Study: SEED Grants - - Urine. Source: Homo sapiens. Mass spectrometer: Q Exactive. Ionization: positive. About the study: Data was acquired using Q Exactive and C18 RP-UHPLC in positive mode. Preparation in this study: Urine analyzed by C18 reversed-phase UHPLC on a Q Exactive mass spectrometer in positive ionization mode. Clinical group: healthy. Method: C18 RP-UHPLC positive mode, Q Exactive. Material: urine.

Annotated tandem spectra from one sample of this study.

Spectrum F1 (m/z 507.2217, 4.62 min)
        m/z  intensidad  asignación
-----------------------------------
    85.0284         4.9   C4H5O2+
   141.0181         7.9   C6H5O4+
   219.1380         4.4 C14H19O2+
   231.1378         5.6 C15H19O2+
   243.1377        11.5 C16H19O2+
   267.1743         4.5  C19H23O+
   285.1843        17.0 C19H25O2+
   289.1428        24.7 C17H21O4+
   331.1898       100.0 C20H27O4+
   332.1933         9.9
Call: Composition C26H35O10+; not identified further.

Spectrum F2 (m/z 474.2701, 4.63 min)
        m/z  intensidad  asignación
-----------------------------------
    81.0700        78.6     C6H9+
    93.0698        61.4     C7H9+
    95.0854        49.7    C7H11+
   107.0855        56.5    C8H11+
   109.1012        47.3    C8H13+
   121.1011        77.8    C9H13+
   135.1167        60.2   C10H15+
   149.1325       100.0   C11H17+
   203.1791        35.0   C15H23+
   263.2002        56.7 C17H27O2+
Call: Ion C23H40NO9+, likely [M+NH4]+ of C23H36O9; structure open.

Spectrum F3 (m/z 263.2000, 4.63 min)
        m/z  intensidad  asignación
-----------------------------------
    81.0701        94.3     C6H9+
    93.0698        58.6     C7H9+
    95.0855        61.4    C7H11+
   107.0855        81.2    C8H11+
   109.1008        42.7    C8H13+
   121.1012        90.3    C9H13+
   127.0754        47.0  C7H11O2+
   135.1167        48.9   C10H15+
   149.1325       100.0   C11H17+
   263.1999        89.9 precursor
Call: Composition C17H27O2+; not identified further.

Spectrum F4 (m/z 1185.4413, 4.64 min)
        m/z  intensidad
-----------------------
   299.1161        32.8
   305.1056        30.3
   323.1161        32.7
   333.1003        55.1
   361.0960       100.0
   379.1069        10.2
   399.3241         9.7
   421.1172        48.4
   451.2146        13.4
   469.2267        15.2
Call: No confident match or formula.

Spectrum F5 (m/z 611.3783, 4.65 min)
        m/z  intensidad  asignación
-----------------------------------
   109.1011        24.1    C8H13+
   145.1008        17.3   C11H13+
   159.1167        14.9   C12H15+
   213.1644        17.9   C16H21+
   253.1946         9.1   C19H25+
   307.2416        19.0   C23H31+
   325.2527        24.6  C23H33O+
   363.3052        25.0
   381.3144       100.0  C27H41O+
   399.3255        36.4 C27H43O2+
Call: Composition C33H55O10+; not identified further.
